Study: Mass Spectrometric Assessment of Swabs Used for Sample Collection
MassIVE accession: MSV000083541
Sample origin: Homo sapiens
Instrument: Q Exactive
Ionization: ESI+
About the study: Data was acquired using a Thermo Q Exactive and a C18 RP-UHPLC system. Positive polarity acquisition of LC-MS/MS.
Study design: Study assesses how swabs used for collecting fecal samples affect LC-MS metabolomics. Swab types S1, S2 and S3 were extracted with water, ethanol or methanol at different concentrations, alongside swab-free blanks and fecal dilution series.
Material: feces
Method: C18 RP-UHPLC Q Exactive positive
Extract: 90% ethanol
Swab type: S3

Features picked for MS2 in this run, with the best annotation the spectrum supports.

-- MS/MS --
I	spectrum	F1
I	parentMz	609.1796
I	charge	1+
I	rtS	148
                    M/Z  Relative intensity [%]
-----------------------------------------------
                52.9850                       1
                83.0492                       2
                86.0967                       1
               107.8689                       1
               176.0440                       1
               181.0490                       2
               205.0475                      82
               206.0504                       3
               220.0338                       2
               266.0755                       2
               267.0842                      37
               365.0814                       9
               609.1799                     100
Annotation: C26H34NaO15+; most likely C26H34O15 as [M+Na]+. No structure assigned. Likely class: Tannins. (p = 0.96).
Structure candidates for C26H34O15 [M+Na]+, most likely first: 22% COc1cc(C(=O)OCC2OC(OC(CO)C(O)c3cc(OC)c(O)c(OC)c3)C(O)C(O)C2O)cc(OC)c1O; 15% COc1cc(C(=O)OCC2OC(Oc3c(OC)cc(C(O)C(O)CO)cc3OC)C(O)C(O)C2O)cc(OC)c1O (in silico); 63% not listed
Peaks: 609.1799 precursor; 267.0842 C11H16NaO6+; 205.0475 C9H10NaO4+

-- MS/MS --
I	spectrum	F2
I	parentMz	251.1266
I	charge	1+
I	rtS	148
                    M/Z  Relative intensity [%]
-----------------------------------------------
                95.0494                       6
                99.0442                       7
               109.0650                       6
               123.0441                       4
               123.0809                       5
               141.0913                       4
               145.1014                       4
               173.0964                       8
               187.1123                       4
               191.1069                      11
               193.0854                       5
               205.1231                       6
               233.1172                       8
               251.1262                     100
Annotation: Level 3: related to the [M+H-2H2O]+ ion of Dihydroartemisinin, CC1CCC2C(C)C(O)OC3OC4(C)CCC1C32OO4, with +O -CH2 (+1.9793 Da). That gives C14H19O4+. The scaffold is a hypothesis.
Peaks: 251.1262 precursor; 233.1172 C14H17O3+ (loss of H2O); 205.1231 C13H17O2+ (loss of CH2O2); 193.0854 C11H13O3+ (loss of C3H6O); 191.1069 C12H15O2+ (loss of C2H4O2); 187.1123 C13H15O+ (loss of CH2O2 + H2O); 173.0964 C12H13O+ (loss of C2H6O3); 145.1014 C11H13+ (loss of C3H6O4); 123.0809 C8H11O+ (loss of C6H8O3); 123.0441 C7H7O2+ (loss of C7H12O2); 109.0650 C7H9O+ (loss of C7H10O3); 99.0442 C5H7O2+ (loss of C9H12O2); 95.0494 C6H7O+ (loss of C8H12O3)

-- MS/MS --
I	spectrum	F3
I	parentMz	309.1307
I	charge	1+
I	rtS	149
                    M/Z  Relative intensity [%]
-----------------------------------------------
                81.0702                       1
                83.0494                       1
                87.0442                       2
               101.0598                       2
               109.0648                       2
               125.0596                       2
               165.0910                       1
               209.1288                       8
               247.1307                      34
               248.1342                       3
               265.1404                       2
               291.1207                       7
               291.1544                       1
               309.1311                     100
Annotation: C14H22NaO6+; most likely C14H22O6 as [M+Na]+. No structure assigned. (p = 0.98).
Peaks: 309.1311 precursor; 291.1207 C14H20NaO5+ (loss of H2O); 265.1404 C13H22NaO4+ (loss of CO2); 247.1307 C13H20NaO3+ (loss of CH2O3); 125.0596 C7H9O2+ (loss of C7H13NaO4); 109.0648 C7H9O+; 101.0598 C5H9O2+; 87.0442 C4H7O2+

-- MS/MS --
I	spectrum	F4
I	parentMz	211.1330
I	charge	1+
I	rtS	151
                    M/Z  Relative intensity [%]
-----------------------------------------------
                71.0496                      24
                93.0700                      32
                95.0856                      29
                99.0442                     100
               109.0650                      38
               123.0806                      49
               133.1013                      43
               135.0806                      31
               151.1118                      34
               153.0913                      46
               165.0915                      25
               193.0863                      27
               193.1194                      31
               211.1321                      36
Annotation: Composition C12H19O3+; not identified further. (p = 1.00).
Peaks: 211.1321 precursor; 165.0915 C10H13O2+ (loss of C2H6O); 153.0913 C9H13O2+ (loss of C3H6O); 151.1118 C10H15O+ (loss of C2H4O2); 135.0806 C9H11O+ (loss of C3H8O2); 133.1013 C10H13+ (loss of C2H6O3); 123.0806 C8H11O+ (loss of C4H8O2); 109.0650 C7H9O+ (loss of C5H10O2); 99.0442 C5H7O2+ (loss of C7H12O); 95.0856 C7H11+ (loss of C5H8O3); 93.0700 C7H9+ (loss of C5H10O3); 71.0496 C4H7O+ (loss of C8H12O2)

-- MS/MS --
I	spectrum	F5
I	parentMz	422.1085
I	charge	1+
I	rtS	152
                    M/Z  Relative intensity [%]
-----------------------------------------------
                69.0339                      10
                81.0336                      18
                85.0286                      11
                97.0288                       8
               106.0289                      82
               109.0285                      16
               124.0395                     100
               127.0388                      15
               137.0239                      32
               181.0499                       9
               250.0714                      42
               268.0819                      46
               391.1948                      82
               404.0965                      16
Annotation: C19H20NO10+; most likely C19H19NO10 as [M+H]+. No structure assigned. (p = 0.97).
Peaks: 404.0965 C19H18NO9+ (loss of H2O); 268.0819 C12H14NO6+ (loss of C7H6O4); 250.0714 C12H12NO5+ (loss of C7H8O5); 181.0499 C9H9O4+; 137.0239 C7H5O3+; 127.0388 C6H7O3+; 124.0395 C6H6NO2+; 109.0285 C6H5O2+; 106.0289 C6H4NO+; 97.0288 C5H5O2+; 85.0286 C4H5O2+; 81.0336 C5H5O+; 69.0339 C4H5O+

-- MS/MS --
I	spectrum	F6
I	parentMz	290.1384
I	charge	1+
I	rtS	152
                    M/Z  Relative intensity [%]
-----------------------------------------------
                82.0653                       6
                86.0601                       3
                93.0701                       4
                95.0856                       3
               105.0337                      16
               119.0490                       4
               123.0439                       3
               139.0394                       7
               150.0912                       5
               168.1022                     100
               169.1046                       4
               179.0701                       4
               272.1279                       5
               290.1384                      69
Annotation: Formula C16H19NO4, ion [M+H]+. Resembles Benzoylecgonine (c1ccc(C(=O)OC2CC3CCC(C2C(=O)O)N3C)cc1) but not peak for peak; possibly an isomer.
Peaks: 290.1384 precursor; 272.1279 C16H18NO3+ (loss of H2O); 168.1022 C9H14NO2+ (loss of C7H6O2); 150.0912 C9H12NO+ (loss of C7H8O3); 119.0490 C8H7O+ (loss of C8H13NO3); 105.0337 C7H5O+ (loss of C9H15NO3); 93.0701 C7H9+ (loss of C9H11NO4); 82.0653 C5H8N+

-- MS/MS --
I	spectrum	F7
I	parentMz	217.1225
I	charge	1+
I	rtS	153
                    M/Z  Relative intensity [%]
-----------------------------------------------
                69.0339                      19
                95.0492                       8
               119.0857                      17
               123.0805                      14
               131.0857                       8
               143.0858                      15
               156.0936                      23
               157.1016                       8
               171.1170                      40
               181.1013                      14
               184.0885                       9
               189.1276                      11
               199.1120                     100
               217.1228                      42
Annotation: Composition C14H17O2+; not identified further. (p = 1.00).
Peaks: 217.1228 precursor; 199.1120 C14H15O+ (loss of H2O); 189.1276 C13H17O+ (loss of CO); 181.1013 C14H13+ (loss of 2 H2O); 171.1170 C13H15+ (loss of CH2O2); 157.1016 C12H13+ (loss of C2H4O2); 156.0936 C12H12+•; 143.0858 C11H11+ (loss of C3H6O2); 131.0857 C10H11+ (loss of C4H6O2); 123.0805 C8H11O+ (loss of C6H6O); 119.0857 C9H11+ (loss of C5H6O2); 95.0492 C6H7O+ (loss of C8H10O); 69.0339 C4H5O+ (loss of C10H12O)

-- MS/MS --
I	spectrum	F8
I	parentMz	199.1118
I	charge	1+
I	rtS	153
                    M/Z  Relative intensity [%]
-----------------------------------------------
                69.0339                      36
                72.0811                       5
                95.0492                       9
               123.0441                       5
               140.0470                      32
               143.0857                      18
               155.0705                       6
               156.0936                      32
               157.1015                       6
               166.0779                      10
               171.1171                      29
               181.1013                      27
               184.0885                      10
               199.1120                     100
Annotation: Composition C14H15O+; not identified further. (p = 1.00).
Peaks: 199.1120 precursor; 184.0885 C13H12O+•; 181.1013 C14H13+ (loss of H2O); 171.1171 C13H15+ (loss of CO); 166.0779 C13H10+•; 157.1015 C12H13+ (loss of C2H2O); 156.0936 C12H12+•; 143.0857 C11H11+ (loss of C3H4O); 95.0492 C6H7O+ (loss of C8H8); 69.0339 C4H5O+ (loss of C10H10)

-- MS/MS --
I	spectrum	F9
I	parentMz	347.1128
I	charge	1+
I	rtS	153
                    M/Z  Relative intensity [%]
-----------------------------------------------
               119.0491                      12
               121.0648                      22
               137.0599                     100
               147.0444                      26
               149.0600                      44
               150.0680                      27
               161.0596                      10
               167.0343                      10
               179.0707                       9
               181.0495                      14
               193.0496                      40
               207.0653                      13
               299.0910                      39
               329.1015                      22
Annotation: Composition C18H19O7+; not identified further. (p = 1.00).
Structure candidates for C18H20O8 [M+H-H2O]+, most likely first: 10% guaiacylglycerol-beta-vanillic acid ether, COc1cc(C(O)C(CO)Oc2ccc(C(=O)O)cc2OC)ccc1O; 90% not listed
Peaks: 329.1015 C18H17O6+ (loss of H2O); 299.0910 C17H15O5+ (loss of CH4O2); 207.0653 C11H11O4+ (loss of C7H8O3); 193.0496 C10H9O4+ (loss of C8H10O3); 181.0495 C9H9O4+ (loss of C9H10O3); 179.0707 C10H11O3+ (loss of C8H8O4); 167.0343 C8H7O4+ (loss of C10H12O3); 161.0596 C10H9O2+ (loss of C8H10O5); 150.0680 C9H10O2+•; 149.0600 C9H9O2+ (loss of C9H10O5); 147.0444 C9H7O2+; 137.0599 C8H9O2+; 121.0648 C8H9O+; 119.0491 C8H7O+

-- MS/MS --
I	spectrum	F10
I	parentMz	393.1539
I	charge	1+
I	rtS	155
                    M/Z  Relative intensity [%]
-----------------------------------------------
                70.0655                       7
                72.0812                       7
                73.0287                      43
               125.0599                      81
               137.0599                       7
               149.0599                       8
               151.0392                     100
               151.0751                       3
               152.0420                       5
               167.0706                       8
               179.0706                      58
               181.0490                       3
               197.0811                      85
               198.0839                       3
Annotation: Composition C20H25O8+; not identified further. Likely class: Organooxygen compounds. (p = 1.00).
Peaks: 197.0811 C10H13O4+ (loss of C10H12O4); 179.0706 C10H11O3+; 167.0706 C9H11O3+; 151.0392 C8H7O3+; 149.0599 C9H9O2+; 137.0599 C8H9O2+; 125.0599 C7H9O2+; 73.0287 C3H5O2+

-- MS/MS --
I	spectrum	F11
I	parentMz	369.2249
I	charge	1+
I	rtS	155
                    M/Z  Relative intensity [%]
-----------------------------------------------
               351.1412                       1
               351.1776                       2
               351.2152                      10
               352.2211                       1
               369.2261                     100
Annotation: C18H34NaO6+; most likely C18H34O6 as [M+Na]+. No structure assigned. (p = 0.99).
Structure candidates for C18H34O6 [M+Na]+, most likely first: 14% Phloionic acid, O=C(O)CCCCCCCC(O)C(O)CCCCCCCC(=O)O; 3% 13-(2,3-dihydroxycyclopentyl)-6,7-dihydroxytridecanoic acid, O=C(O)CCCCC(O)C(O)CCCCCCC1CCC(O)C1O; 83% not listed
Peaks: 369.2261 precursor; 351.2152 C18H32NaO5+ (loss of H2O)

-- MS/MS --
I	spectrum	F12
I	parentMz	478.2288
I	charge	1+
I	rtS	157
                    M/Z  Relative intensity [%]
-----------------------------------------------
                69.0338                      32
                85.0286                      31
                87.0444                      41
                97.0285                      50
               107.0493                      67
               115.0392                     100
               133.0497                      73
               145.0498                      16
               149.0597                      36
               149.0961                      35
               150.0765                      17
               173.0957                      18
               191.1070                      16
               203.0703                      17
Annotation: Level 2: C21H32O11 | [M+NH4]+ | c1cc(CCC(C)OC2OC(COC3OCC(O)(CO)C3O)C(O)C(O)C2O)ccc1O A positional isomer or stereoisomer could give the same spectrum.
Peaks: 203.0703 C12H11O3+; 191.1070 C12H15O2+; 173.0957 C12H13O+; 150.0765 C5H12NO4+; 149.0961 C10H13O+; 149.0597 C9H9O2+; 145.0498 C6H9O4+; 133.0497 C5H9O4+; 115.0392 C5H7O3+; 107.0493 C7H7O+; 97.0285 C5H5O2+; 87.0444 C4H7O2+; 85.0286 C4H5O2+; 69.0338 C4H5O+

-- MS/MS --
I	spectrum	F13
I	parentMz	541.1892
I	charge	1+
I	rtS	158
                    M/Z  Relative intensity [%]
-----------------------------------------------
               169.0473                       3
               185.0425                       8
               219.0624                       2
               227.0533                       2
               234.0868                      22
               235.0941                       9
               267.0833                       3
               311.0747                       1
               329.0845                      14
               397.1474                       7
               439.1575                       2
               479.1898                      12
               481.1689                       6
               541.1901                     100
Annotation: C23H34NaO13+; most likely C23H34O13 as [M+Na]+. No structure assigned. (p = 0.99).
Structure candidates for C23H34O13 [M+Na]+, most likely first: 21% COc1cc(CCCO)cc(OC)c1OC1OC(COC(=O)CC(C)(O)CC(=O)O)C(O)C(O)C1O (in silico); 79% not listed
Peaks: 541.1901 precursor; 481.1689 C21H30NaO11+ (loss of C2H4O2); 479.1898 C22H32NaO10+ (loss of CH2O3); 439.1575 C19H28NaO10+ (loss of C4H6O3); 397.1474 C17H26NaO9+ (loss of C6H8O4); 329.0845 C12H18NaO9+; 311.0747 C12H16NaO8+; 267.0833 C11H16NaO6+; 235.0941 C11H16NaO4+; 234.0868 C11H15NaO4+•; 227.0533 C8H12NaO6+; 219.0624 C10H12NaO4+; 185.0425 C6H10NaO5+; 169.0473 C6H10NaO4+

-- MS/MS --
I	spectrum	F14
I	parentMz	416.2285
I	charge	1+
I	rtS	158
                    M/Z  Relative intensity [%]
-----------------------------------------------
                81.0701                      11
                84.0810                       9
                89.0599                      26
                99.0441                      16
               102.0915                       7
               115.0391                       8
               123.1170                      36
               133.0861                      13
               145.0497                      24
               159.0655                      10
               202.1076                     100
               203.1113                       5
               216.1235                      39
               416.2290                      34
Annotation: C20H34NO8+; most likely C20H33NO8 as [M+H]+. No structure assigned. (p = 0.95).
Peaks: 416.2290 precursor; 216.1235 C10H18NO4+; 202.1076 C9H16NO4+; 159.0655 C7H11O4+; 145.0497 C6H9O4+; 133.0861 C6H13O3+; 123.1170 C9H15+; 115.0391 C5H7O3+; 102.0915 C5H12NO+; 99.0441 C5H7O2+; 89.0599 C4H9O2+; 84.0810 C5H10N+; 81.0701 C6H9+

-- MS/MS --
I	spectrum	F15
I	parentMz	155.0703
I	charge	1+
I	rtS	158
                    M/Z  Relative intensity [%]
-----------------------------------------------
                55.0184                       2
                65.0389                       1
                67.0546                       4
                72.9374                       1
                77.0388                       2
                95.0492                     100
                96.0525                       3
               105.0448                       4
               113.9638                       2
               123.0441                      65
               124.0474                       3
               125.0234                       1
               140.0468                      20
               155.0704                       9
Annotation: C8H11O3+; most likely C8H10O3 as [M+H]+. No structure assigned. (p = 0.95).
Structure candidates for C8H10O3 [M+H]+, most likely first: 18% Syringol, COc1cccc(OC)c1O; 4% 2,5-Dimethoxyphenol, COc1ccc(OC)c(O)c1; 78% not listed
Peaks: 155.0704 precursor; 140.0468 C7H8O3+•; 123.0441 C7H7O2+ (loss of CH4O); 95.0492 C6H7O+ (loss of C2H4O2); 67.0546 C5H7+ (loss of C3H4O3)

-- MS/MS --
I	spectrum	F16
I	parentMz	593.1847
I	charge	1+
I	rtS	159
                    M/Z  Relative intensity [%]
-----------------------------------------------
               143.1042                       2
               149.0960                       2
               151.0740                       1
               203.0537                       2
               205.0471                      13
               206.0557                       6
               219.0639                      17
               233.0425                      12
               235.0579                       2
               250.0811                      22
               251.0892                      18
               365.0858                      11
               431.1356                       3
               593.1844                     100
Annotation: C26H34NaO14+; most likely C26H34O14 as [M+Na]+. No structure assigned. (p = 0.95).
Structure candidates for C26H34O14 [M+Na]+, most likely first: 11% COc1cc(C(=O)OCC2OC(Oc3c(OC)cc(CC(O)CO)cc3OC)C(O)C(O)C2O)cc(OC)c1O (in silico); 89% not listed
Peaks: 593.1844 precursor; 431.1356 C22H23O9+ (loss of C4H11NaO5); 251.0892 C11H16NaO5+; 250.0811 C11H15NaO5+•; 235.0579 C10H12NaO5+; 233.0425 C10H10NaO5+; 219.0639 C10H12NaO4+; 206.0557 C9H11NaO4+•; 205.0471 C9H10NaO4+; 203.0537 C6H12NaO6+; 151.0740 C7H12NaO2+; 149.0960 C10H13O+

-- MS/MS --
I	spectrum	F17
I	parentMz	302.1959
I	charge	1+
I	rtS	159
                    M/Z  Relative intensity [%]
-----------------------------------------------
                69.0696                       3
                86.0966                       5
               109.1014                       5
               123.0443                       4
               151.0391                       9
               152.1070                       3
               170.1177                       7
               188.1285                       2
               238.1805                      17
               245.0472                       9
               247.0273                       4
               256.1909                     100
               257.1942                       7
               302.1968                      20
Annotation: C15H28NO5+; most likely C15H27NO5 as [M+H]+. No structure assigned. (p = 0.92).
Peaks: 302.1968 precursor; 256.1909 C14H26NO3+ (loss of CH2O2); 238.1805 C14H24NO2+ (loss of CH2O2 + H2O); 170.1177 C9H16NO2+ (loss of C6H12O3); 151.0391 C8H7O3+ (loss of C7H21NO2); 123.0443 C7H7O2+ (loss of C8H21NO3); 109.1014 C8H13+ (loss of C7H15NO5); 86.0966 C5H12N+

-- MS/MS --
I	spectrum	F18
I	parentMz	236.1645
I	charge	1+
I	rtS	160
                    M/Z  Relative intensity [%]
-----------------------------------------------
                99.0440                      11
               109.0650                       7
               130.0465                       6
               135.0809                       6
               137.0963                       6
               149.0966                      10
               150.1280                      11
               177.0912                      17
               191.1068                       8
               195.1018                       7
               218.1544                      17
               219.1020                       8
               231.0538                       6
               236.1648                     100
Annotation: Composition C14H22NO2+; not identified further. (p = 1.00).
Structure candidates for C14H18O2 [M+NH4]+, most likely first: 14% Dimethylbenzyl carbinyl crotonate, CC=CC(=O)OC(C)(C)Cc1ccccc1; 86% not listed
Peaks: 236.1648 precursor; 218.1544 C14H20NO+ (loss of H2O); 191.1068 C12H15O2+ (loss of C2H7N); 177.0912 C11H13O2+ (loss of C3H9N); 150.1280 C10H16N+ (loss of C4H6O2); 149.0966 C10H13O+ (loss of C4H9NO); 137.0963 C9H13O+ (loss of C5H9NO); 135.0809 C9H11O+ (loss of C5H11NO); 109.0650 C7H9O+ (loss of C7H13NO); 99.0440 C5H7O2+ (loss of C9H15N)

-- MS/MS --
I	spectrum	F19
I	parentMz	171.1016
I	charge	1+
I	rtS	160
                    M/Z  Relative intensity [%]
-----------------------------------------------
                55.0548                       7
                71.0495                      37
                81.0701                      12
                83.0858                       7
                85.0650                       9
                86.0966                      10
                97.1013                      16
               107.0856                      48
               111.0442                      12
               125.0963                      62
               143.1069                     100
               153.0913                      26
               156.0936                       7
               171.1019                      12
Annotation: Composition C9H15O3+; not identified further. (p = 1.00).
Peaks: 171.1019 precursor; 153.0913 C9H13O2+ (loss of H2O); 143.1069 C8H15O2+ (loss of CO); 111.0442 C6H7O2+ (loss of C3H8O); 107.0856 C8H11+ (loss of CH2O2 + H2O); 97.1013 C7H13+ (loss of C2H2O3); 85.0650 C5H9O+ (loss of C4H6O2); 83.0858 C6H11+ (loss of C3H4O3); 81.0701 C6H9+ (loss of C3H6O3); 71.0495 C4H7O+ (loss of C5H8O2); 55.0548 C4H7+ (loss of C5H8O3)

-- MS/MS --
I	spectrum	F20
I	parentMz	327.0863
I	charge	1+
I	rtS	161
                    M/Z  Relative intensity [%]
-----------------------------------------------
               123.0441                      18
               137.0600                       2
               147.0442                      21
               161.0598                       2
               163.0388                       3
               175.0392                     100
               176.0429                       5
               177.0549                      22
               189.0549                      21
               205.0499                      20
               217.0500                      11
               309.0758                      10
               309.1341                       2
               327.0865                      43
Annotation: Composition C18H15O6+; not identified further. Likely class: Flavonoids. (p = 1.00).
Peaks: 327.0865 precursor; 309.0758 C18H13O5+ (loss of H2O); 217.0500 C12H9O4+ (loss of C6H6O2); 205.0499 C11H9O4+ (loss of C7H6O2); 189.0549 C11H9O3+ (loss of C7H6O3); 177.0549 C10H9O3+ (loss of C8H6O3); 175.0392 C10H7O3+ (loss of C8H8O3); 147.0442 C9H7O2+ (loss of C9H8O4); 123.0441 C7H7O2+

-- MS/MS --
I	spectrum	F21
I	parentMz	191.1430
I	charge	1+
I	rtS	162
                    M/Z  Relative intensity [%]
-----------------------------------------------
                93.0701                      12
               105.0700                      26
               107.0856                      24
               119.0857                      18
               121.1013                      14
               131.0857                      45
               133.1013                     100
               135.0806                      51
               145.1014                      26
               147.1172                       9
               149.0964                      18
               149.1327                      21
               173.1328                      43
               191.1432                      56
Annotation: Composition C13H19O+; not identified further. (p = 1.00).
Peaks: 191.1432 precursor; 173.1328 C13H17+ (loss of H2O); 149.1327 C11H17+ (loss of C2H2O); 149.0964 C10H13O+ (loss of C3H6); 147.1172 C11H15+ (loss of C2H4O); 145.1014 C11H13+ (loss of C2H6O); 135.0806 C9H11O+ (loss of C4H8); 133.1013 C10H13+ (loss of C3H6O); 131.0857 C10H11+ (loss of C3H8O); 119.0857 C9H11+ (loss of C4H8O); 107.0856 C8H11+ (loss of C5H8O); 105.0700 C8H9+ (loss of C5H10O); 93.0701 C7H9+ (loss of C6H10O)

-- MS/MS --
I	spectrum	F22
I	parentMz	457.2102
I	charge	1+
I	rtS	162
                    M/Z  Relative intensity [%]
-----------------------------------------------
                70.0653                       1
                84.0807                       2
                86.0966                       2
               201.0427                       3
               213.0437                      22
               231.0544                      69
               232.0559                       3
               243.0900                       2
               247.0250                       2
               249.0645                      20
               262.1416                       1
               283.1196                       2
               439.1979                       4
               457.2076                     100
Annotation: Unassigned.

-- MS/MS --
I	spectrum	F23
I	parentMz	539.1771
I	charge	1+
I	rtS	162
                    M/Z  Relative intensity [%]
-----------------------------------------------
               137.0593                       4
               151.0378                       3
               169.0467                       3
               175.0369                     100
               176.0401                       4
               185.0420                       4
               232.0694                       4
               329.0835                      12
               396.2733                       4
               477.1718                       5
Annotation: No confident match or formula.

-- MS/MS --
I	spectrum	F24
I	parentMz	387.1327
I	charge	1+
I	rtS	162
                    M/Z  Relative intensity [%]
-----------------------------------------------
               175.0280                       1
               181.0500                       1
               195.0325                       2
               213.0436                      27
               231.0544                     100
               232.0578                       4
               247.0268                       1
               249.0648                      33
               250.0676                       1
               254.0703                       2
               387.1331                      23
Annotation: Not annotated.

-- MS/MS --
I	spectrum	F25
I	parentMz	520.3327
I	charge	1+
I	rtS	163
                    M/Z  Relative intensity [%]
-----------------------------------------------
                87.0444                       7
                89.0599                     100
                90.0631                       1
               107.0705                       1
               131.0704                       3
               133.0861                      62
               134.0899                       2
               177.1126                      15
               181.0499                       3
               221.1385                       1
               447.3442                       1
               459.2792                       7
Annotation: Level 2: undecaethylene glycol | C22H46O12 | [M+NH4]+ | OCCOCCOCCOCCOCCOCCOCCOCCOCCOCCOCCO.
Peaks: 221.1385 C10H21O5+; 177.1126 C8H17O4+; 133.0861 C6H13O3+; 131.0704 C6H11O3+; 89.0599 C4H9O2+; 87.0444 C4H7O2+

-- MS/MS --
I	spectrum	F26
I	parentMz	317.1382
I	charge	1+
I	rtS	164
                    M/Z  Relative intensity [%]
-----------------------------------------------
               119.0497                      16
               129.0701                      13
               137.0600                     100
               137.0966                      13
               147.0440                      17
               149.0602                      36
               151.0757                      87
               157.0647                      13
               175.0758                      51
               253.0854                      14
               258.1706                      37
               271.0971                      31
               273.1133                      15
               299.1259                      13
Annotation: Level 4: C18H21O5+.
Peaks: 273.1133 C16H17O4+ (loss of C2H4O); 271.0971 C16H15O4+ (loss of C2H6O); 253.0854 C16H13O3+ (loss of C2H8O2); 175.0758 C11H11O2+ (loss of C7H10O3); 157.0647 C11H9O+ (loss of C7H12O4); 151.0757 C9H11O2+ (loss of C9H10O3); 149.0602 C9H9O2+ (loss of C9H12O3); 147.0440 C9H7O2+ (loss of C9H14O3); 137.0966 C9H13O+ (loss of C9H8O4); 137.0600 C8H9O2+ (loss of C10H12O3); 129.0701 C10H9+ (loss of C8H12O5); 119.0497 C8H7O+ (loss of C10H14O4)

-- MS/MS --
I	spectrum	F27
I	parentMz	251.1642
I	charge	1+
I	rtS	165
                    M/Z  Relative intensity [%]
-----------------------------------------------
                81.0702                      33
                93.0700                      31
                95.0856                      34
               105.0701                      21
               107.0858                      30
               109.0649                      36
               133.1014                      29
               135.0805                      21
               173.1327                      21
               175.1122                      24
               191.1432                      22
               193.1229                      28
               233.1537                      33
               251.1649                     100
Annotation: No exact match. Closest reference: Dihydroartemisinin, CC1CCC2C(C)C(O)OC3OC4(C)CCC1C32OO4 ([M+H-2H2O]+ 249.1485), shifted by +2.0157 (+H2). That gives C15H23O3+. The link is tentative.
Peaks: 251.1649 precursor; 233.1537 C15H21O2+ (loss of H2O); 193.1229 C12H17O2+ (loss of C3H6O); 191.1432 C13H19O+ (loss of C2H4O2); 175.1122 C12H15O+ (loss of C3H8O2); 173.1327 C13H17+ (loss of C2H6O3); 135.0805 C9H11O+ (loss of C6H12O2); 133.1014 C10H13+ (loss of C5H10O3); 109.0649 C7H9O+ (loss of C8H14O2); 107.0858 C8H11+ (loss of C7H12O3); 105.0701 C8H9+ (loss of C7H14O3); 95.0856 C7H11+ (loss of C8H12O3); 93.0700 C7H9+ (loss of C8H14O3); 81.0702 C6H9+ (loss of C9H14O3)

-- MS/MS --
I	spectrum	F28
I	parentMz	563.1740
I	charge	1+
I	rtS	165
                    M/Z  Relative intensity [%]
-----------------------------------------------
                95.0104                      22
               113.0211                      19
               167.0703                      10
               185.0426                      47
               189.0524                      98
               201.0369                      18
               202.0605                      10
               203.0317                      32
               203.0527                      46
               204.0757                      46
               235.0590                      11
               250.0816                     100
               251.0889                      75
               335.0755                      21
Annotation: C25H32NaO13+; most likely C25H32O13 as [M+Na]+. No structure assigned. (p = 0.98).
Peaks: 335.0755 C16H15O8+; 251.0889 C11H16NaO5+; 250.0816 C11H15NaO5+•; 204.0757 C10H13NaO3+•; 203.0527 C6H12NaO6+; 203.0317 C9H8NaO4+; 201.0369 C6H10NaO6+; 189.0524 C9H10NaO3+; 185.0426 C6H10NaO5+; 167.0703 C9H11O3+; 113.0211 C3H6NaO3+; 95.0104 C3H4NaO2+

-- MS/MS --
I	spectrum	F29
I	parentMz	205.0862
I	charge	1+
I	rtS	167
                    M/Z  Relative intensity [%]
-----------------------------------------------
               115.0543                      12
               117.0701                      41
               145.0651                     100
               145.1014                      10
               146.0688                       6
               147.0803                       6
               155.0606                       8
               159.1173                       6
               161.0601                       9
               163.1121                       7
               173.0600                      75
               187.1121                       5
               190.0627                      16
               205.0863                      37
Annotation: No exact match. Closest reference: Sinapyl alcohol, COc1cc(C=CCO)cc(OC)c1O ([M+H-H2O]+ 193.0859), shifted by +12.0000 (+C). Ion formula C12H13O3+. Treat the relationship as a lead only.
Peaks: 205.0863 precursor; 190.0627 C11H10O3+•; 173.0600 C11H9O2+ (loss of CH4O); 161.0601 C10H9O2+ (loss of C2H4O); 147.0803 C10H11O+ (loss of C2H2O2); 145.0651 C10H9O+ (loss of C2H4O2); 117.0701 C9H9+ (loss of C3H4O3); 115.0543 C9H7+ (loss of C3H6O3)

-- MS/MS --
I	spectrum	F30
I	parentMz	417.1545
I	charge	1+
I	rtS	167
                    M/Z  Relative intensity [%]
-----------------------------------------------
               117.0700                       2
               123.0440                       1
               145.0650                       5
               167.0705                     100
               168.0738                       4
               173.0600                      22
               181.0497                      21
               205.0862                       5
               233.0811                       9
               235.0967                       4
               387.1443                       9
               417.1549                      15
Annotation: Composition C22H25O8+; not identified further. Likely class: Furanoid lignans. (p = 0.99).
Peaks: 417.1549 precursor; 387.1443 C21H23O7+ (loss of CH2O); 235.0967 C13H15O4+ (loss of C9H10O4); 233.0811 C13H13O4+ (loss of C9H12O4); 205.0862 C12H13O3+; 181.0497 C9H9O4+; 173.0600 C11H9O2+; 167.0705 C9H11O3+; 145.0650 C10H9O+
